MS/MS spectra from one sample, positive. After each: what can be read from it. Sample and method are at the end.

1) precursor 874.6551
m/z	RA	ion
86.927	4
87.898	6
139.824	4
154.849	4
255.931	5
265.253	6	C18H33O+
352.287	6
543.145	5
689.644	100	C45H85O4+
Assignment: Fragments are those of a phosphatidylserine. Mass fits PS 42:1, C48H92NO10P, as [M+H]+. Sum composition; the individual chains are not resolved.

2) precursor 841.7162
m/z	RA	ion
77.918	3
144.150	3
164.033	4
184.073	100	C5H15NO4P+
195.226	3
304.924	4
419.464	4
Assignment: Level 3: SM 44:2;O2 | C49H97N2O6P | [M+H]+.

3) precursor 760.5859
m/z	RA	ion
59.049	3
124.989	3
184.074	100	C5H15NO4P+
211.826	4
408.657	3
490.655	3
564.724	3
Assignment: Fragments are those of a phosphatidylcholine. Mass fits PC 34:1, C42H82NO8P, as [M+H]+.

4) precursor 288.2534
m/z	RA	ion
53.009	1
70.065	2
88.076	50	C4H10NO+
106.086	100	C4H12NO2+
227.200	21	C14H27O2+
288.253	35	C16H34NO3+ precursor
Assignment: Lauryl diethanolamide, CCCCCCCCCCCC(=O)N(CCO)CCO or a close isomer (C16H33NO3, [M+H]+). Likely class: Fatty Acyls.
Chance of each structure for C16H33NO3 [M+H]+: Lauryl diethanolamide, CCCCCCCCCCCC(=O)N(CCO)CCO, p=16% | none of these, p=84%

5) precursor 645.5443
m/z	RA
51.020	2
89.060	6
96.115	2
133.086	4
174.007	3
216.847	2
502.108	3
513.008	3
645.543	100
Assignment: No annotation.

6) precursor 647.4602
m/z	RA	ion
147.117	1	C11H15+
347.179	2	C27H23+
385.233	1
441.292	8
591.393	2
647.459	100	C42H64O3P+ precursor
Assignment: C42H64O3P+; most likely C42H63O3P as [M+H]+. No structure assigned. Likely class: Benzene and substituted derivatives.
Chance of each structure for C42H63O3P [M+H]+: Irgafos 168, CC(C)(C)c1ccc(OP(Oc2ccc(C(C)(C)C)cc2C(C)(C)C)Oc2ccc(C(C)(C)C)cc2C(C)(C)C)c(C(C)(C)C)c1, p=44% | tris(3,5-ditert-butylphenyl) phosphite, CC(C)(C)c1cc(OP(Oc2cc(C(C)(C)C)cc(C(C)(C)C)c2)Oc2cc(C(C)(C)C)cc(C(C)(C)C)c2)cc(C(C)(C)C)c1, p=3% | none of these, p=53%

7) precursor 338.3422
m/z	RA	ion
57.070	12	C4H9+
69.070	13	C5H9+
71.086	10	C5H11+
81.070	11	C6H9+
83.086	17	C6H11+
85.101	9	C6H13+
95.086	18	C7H11+
97.101	23	C7H13+
109.101	10	C8H13+
111.117	12	C8H15+
114.092	12	C6H12NO+
121.101	10	C9H13+
135.117	14	C10H15+
149.133	11	C11H17+
163.148	9	C12H19+
303.304	32	C22H39+
321.315	39	C22H41O+
338.342	100	C22H44NO+ precursor
Assignment: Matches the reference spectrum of FA 22:1 amide: C22H43NO, ion [M+H]+. Belongs to fatty acid amide.

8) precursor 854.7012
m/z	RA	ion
76.048	3
81.049	3
128.950	3
142.907	3
184.073	100	C5H15NO4P+
305.714	3
390.866	4
539.623	4
564.018	5
Assignment: ether phosphatidylcholine; PC O-42:3; C50H96NO7P; [M+H]+. Sum composition; the individual chains are not resolved.

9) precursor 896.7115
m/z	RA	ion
184.073	100	C5H15NO4P+
207.999	5
217.039	3
221.945	3
415.050	4
483.766	3
Assignment: [M+H]+ of PC 44:3, C52H98NO8P (rule-based lipid annotation). Only the total of carbons and double bonds is known.

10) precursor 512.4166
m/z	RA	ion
54.940	7
65.923	6
75.970	6
89.060	90	C4H9O2+
133.086	100	C6H13O3+
177.112	28	C8H17O4+
256.263	11	C16H34NO+
283.263	8
327.201	77	C14H31O8+
Assignment: C26H58NO8+; most likely C26H54O8 as [M+NH4]+. No structure assigned. Likely class: Organooxygen compounds.
Chance of each structure for C26H54O8 [M+NH4]+: Dodecylheptaglycol, CCCCCCCCCCCCOCCOCCOCCOCCOCCOCCOCCO, p=30% | CCCCCCCCCCC(C)OCCOCCOCCOCCOCCOCCOCCO (in silico), p=5% | none of these, p=65%

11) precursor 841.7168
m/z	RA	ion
86.096	2
90.868	1
91.075	1
150.030	1
178.814	1
184.074	100	C5H15NO4P+
423.371	2
Assignment: Lipid: SM 44:2;O2 (C49H97N2O6P, [M+H]+).

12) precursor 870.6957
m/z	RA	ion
69.030	3
87.902	3
119.843	3
157.815	3
175.187	4
184.073	100	C5H15NO4P+
233.070	3
248.855	3
312.930	3
312.965	4
370.169	4
410.178	4
546.715	3
703.642	4	C49H83O2+
Assignment: Lipid: PC 42:2 (C50H96NO8P, [M+H]+).

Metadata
Sample origin: Homo sapiens
MS platform: Thermo Q Exactive Orbitrap
Preparation in this study: Single-phase butanol-methanol (1:1) extraction from cell plates with Splash Lipidomix internal standard; CSH C18 reversed-phase UPLC, Q Exactive Orbitrap, positive and negative ESI.
Sample metadata: extract: butanol-methanol (1:1); method: positive polarity, reversed-phase C18; material: LNCaP AI cells; strain: LNCaP AI; chromatography: Reversed phase; Acquity CSH C18 (100 x 2.1mm, 1.7um)
Title: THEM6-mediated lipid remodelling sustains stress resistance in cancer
